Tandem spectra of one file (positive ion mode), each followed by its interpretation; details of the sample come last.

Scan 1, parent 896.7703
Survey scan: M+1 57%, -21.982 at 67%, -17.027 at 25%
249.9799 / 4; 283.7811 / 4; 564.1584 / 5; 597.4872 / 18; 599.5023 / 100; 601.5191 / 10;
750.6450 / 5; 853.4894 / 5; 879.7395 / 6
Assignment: Level 3: TG 54:6 | C57H98O6 | [M+NH4]+. Only the total of carbons and double bonds is known. RT 1110 s. CE 23.
Peaks:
m/z 601.5191 C39H69O4+
m/z 599.5023 C39H67O4+
m/z 597.4872 C39H65O4+

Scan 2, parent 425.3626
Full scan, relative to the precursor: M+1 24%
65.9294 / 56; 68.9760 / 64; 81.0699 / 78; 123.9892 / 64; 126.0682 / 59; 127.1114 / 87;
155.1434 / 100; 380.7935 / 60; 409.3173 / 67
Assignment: Ion formula C26H49O4+; adduct and structure open. Possibly formed in the source. RT 1110 s. CE 23.
Peaks:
m/z 155.1434 C10H19O+
m/z 127.1114 C8H15O+
m/z 81.0699 C6H9+

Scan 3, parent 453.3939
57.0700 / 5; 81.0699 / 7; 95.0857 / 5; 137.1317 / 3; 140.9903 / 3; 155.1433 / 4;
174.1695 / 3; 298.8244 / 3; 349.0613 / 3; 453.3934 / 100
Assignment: Ion formula C28H53O4+; adduct and structure open. RT 1112 s. CE 23.
Peaks:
m/z 453.3934 precursor
m/z 155.1433 C10H19O+
m/z 137.1317 C10H17+
m/z 95.0857 C7H11+
m/z 81.0699 C6H9+
m/z 57.0700 C4H9+
Chance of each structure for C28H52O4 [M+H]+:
8-methylnonanoyl (Z,12R)-12-hydroxyoctadec-9-enoate, CCCCCCC(O)CC=CCCCCCCCC(=O)OC(=O)CCCCCCC(C)C (0.14)
none of these (0.86)

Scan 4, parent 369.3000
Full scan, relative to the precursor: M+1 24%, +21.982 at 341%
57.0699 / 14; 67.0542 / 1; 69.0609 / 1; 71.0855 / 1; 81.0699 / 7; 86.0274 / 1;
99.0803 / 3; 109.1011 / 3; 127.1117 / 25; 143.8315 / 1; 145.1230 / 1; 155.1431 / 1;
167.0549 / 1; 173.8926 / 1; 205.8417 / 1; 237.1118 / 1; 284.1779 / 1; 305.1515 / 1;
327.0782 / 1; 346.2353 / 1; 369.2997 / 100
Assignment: Ion formula C22H41O4+; adduct and structure open. Class: Fatty Acyls. Possibly formed in the source. RT 1112 s. CE 23.
Peaks:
m/z 369.2997 precursor
m/z 127.1117 C8H15O+
m/z 109.1011 C8H13+
m/z 99.0803 C6H11O+
m/z 81.0699 C6H9+
m/z 57.0699 C4H9+

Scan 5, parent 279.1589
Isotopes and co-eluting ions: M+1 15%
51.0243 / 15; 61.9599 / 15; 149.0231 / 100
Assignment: Ion formula C16H23O4+; adduct and structure open. Class: Benzene and substituted derivatives. RT 1112 s. CE 23.
Peaks:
m/z 149.0231 C8H5O3+
Chance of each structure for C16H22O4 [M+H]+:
Dibutyl phthalate, CCCCOC(=O)c1ccccc1C(=O)OCCCC (0.30)
Octyl hydrogen phthalate, CCCCCCCCOC(=O)c1ccccc1C(=O)O (0.04)
Diisobutyl phthalate, CC(C)COC(=O)c1ccccc1C(=O)OCC(C)C (0.04)
none of these (0.62)

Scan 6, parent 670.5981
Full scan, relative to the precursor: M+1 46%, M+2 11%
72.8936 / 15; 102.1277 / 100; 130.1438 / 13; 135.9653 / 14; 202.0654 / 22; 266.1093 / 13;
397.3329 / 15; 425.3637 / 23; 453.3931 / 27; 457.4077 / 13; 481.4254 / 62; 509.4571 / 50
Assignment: Ion formula C40H80NO6+; adduct and structure open. Class: Glycerolipids. RT 1113 s. CE 23.
Peaks:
m/z 509.4571 C32H61O4+
m/z 481.4254 C30H57O4+
m/z 453.3931 C28H53O4+

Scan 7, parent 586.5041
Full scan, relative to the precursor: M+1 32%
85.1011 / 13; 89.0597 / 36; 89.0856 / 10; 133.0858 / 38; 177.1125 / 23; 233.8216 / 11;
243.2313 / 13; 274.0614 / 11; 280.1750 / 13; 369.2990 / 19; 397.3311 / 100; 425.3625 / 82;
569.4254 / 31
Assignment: Best ion formula, uncertain: C34H68NO6+. RT 1114 s. CE 23.
Peaks:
m/z 425.3625 C26H49O4+
m/z 397.3311 C24H45O4+
m/z 369.2990 C22H41O4+
m/z 280.1750 C12H26NO6+
m/z 243.2313 C15H31O2+
m/z 85.1011 C6H13+

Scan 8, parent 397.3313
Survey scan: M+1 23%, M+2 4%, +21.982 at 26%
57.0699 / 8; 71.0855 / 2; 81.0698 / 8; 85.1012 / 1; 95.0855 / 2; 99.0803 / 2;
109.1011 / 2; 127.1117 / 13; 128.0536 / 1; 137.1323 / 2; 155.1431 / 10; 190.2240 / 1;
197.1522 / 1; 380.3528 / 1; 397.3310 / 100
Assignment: Ion formula C24H45O4+; adduct and structure open. Class: Fatty Acyls. RT 1116 s. CE 23.
Peaks:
m/z 397.3310 precursor
m/z 155.1431 C10H19O+
m/z 137.1323 C10H17+
m/z 127.1117 C8H15O+
m/z 109.1011 C8H13+
m/z 99.0803 C6H11O+
m/z 95.0855 C7H11+
m/z 85.1012 C6H13+
m/z 81.0698 C6H9+
m/z 71.0855 C5H11+
m/z 57.0699 C4H9+

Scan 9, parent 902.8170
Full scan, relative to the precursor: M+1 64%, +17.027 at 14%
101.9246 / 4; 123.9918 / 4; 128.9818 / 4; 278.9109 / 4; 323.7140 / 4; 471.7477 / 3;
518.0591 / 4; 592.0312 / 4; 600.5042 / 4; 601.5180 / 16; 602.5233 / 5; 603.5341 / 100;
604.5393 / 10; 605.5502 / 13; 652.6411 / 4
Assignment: Lipid: TG 54:3 (C57H104O6, [M+NH4]+). RT 1117 s. CE 23.
Peaks:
m/z 605.5502 C39H73O4+
m/z 603.5341 C39H71O4+
m/z 601.5180 C39H69O4+

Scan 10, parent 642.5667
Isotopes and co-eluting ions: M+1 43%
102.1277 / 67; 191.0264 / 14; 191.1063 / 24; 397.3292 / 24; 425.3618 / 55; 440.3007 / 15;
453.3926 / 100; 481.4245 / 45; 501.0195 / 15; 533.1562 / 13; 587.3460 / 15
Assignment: Ion formula C38H76NO6+; adduct and structure open. Class: Glycerolipids. RT 1118 s. CE 23.
Peaks:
m/z 481.4245 C30H57O4+
m/z 453.3926 C28H53O4+
m/z 425.3618 C26H49O4+
m/z 191.1063 C12H15O2+

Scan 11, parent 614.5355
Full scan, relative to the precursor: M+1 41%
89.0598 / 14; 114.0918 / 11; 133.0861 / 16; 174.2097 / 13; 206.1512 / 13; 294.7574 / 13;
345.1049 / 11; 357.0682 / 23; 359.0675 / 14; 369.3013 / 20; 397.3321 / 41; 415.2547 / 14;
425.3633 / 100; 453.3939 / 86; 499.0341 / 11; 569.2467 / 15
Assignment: Ion C36H72NO6+, likely [M+NH4]+ of C36H68O6; structure open. Class: Glycerolipids. RT 1118 s. CE 23.
Peaks:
m/z 453.3939 C28H53O4+
m/z 425.3633 C26H49O4+
m/z 397.3321 C24H45O4+

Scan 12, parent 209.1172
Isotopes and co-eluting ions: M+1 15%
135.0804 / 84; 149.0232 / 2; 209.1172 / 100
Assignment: Ion formula C12H17O3+; adduct and structure open. RT 1120 s. CE 23.
Peaks:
m/z 209.1172 precursor
m/z 135.0804 C9H11O+ loss of C3H6O2

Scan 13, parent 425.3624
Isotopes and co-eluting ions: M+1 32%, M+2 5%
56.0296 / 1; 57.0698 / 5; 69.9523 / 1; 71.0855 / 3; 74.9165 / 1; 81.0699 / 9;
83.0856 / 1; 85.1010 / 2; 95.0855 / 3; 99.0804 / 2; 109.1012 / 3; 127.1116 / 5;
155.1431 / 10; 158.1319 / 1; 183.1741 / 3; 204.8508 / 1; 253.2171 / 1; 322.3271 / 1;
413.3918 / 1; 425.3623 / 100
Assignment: Ion formula C26H49O4+; adduct and structure open. Possibly formed in the source. RT 1121 s. CE 23.
Peaks:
m/z 425.3623 precursor
m/z 183.1741 C12H23O+
m/z 155.1431 C10H19O+
m/z 127.1116 C8H15O+
m/z 109.1012 C8H13+
m/z 99.0804 C6H11O+
m/z 95.0855 C7H11+
m/z 85.1010 C6H13+
m/z 83.0856 C6H11+
m/z 81.0699 C6H9+
m/z 71.0855 C5H11+
m/z 57.0698 C4H9+

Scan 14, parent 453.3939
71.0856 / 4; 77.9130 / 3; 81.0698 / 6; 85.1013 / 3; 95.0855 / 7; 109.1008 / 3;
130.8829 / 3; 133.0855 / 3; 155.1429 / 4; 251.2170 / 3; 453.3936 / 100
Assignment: Ion C28H53O4+, likely [M+H-H2O]+ of C28H54O5; structure open. Class: Glycerolipids. RT 1122 s. CE 23.
Peaks:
m/z 453.3936 precursor
m/z 155.1429 C10H19O+
m/z 109.1008 C8H13+
m/z 95.0855 C7H11+
m/z 85.1013 C6H13+
m/z 81.0698 C6H9+
m/z 71.0856 C5H11+

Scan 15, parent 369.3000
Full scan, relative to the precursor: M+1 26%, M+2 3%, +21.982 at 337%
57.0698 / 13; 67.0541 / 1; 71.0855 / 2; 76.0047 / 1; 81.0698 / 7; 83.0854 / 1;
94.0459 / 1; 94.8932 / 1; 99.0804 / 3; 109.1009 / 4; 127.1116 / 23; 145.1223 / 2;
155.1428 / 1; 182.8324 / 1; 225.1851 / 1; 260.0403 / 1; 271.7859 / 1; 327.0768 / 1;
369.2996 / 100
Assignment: Ion formula C22H41O4+; adduct and structure open. Class: Fatty Acyls. Possibly formed in the source. RT 1123 s. CE 23.
Peaks:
m/z 369.2996 precursor
m/z 225.1851 C14H25O2+
m/z 145.1223 C8H17O2+
m/z 127.1116 C8H15O+
m/z 109.1009 C8H13+
m/z 99.0804 C6H11O+
m/z 83.0854 C6H11+
m/z 81.0698 C6H9+
m/z 71.0855 C5H11+
m/z 67.0541 C5H7+
m/z 57.0698 C4H9+

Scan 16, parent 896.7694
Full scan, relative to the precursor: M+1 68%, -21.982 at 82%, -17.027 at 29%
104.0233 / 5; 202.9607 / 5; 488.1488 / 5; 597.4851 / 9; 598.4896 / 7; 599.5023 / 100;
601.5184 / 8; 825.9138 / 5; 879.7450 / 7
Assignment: Level 3: TG 54:6 | C57H98O6 | [M+NH4]+. Only the total of carbons and double bonds is known. RT 1123 s. CE 23.
Peaks:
m/z 879.7450 C57H99O6+ loss of NH3
m/z 601.5184 C39H69O4+
m/z 599.5023 C39H67O4+

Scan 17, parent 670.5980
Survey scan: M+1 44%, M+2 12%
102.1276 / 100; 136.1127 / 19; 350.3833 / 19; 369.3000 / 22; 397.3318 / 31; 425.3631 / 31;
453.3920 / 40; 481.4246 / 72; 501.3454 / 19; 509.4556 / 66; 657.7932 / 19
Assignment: Ion formula C40H80NO6+; adduct and structure open. Class: Glycerolipids. RT 1123 s. CE 23.
Peaks:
m/z 509.4556 C32H61O4+
m/z 481.4246 C30H57O4+
m/z 425.3631 C26H49O4+
m/z 397.3318 C24H45O4+
m/z 369.3000 C22H41O4+

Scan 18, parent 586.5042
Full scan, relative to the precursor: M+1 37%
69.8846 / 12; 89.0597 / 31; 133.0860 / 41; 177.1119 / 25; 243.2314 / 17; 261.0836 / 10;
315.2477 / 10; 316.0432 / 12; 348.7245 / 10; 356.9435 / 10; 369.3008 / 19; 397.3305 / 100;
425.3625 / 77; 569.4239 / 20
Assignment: Best ion formula, uncertain: C34H68NO6+. RT 1125 s. CE 23.
Peaks:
m/z 425.3625 C26H49O4+
m/z 397.3305 C24H45O4+
m/z 369.3008 C22H41O4+
m/z 243.2314 C15H31O2+

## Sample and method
Organism or sample type: Homo sapiens
Instrument: Thermo Orbitrap Exploris 240
This injection: material: cultured fibroblast cells; treatment: mock infection; time: 48 hours post infection; strain: HFF-hTERT fibroblasts; sample source: Primary human fibroblast cells (HFF)
Title: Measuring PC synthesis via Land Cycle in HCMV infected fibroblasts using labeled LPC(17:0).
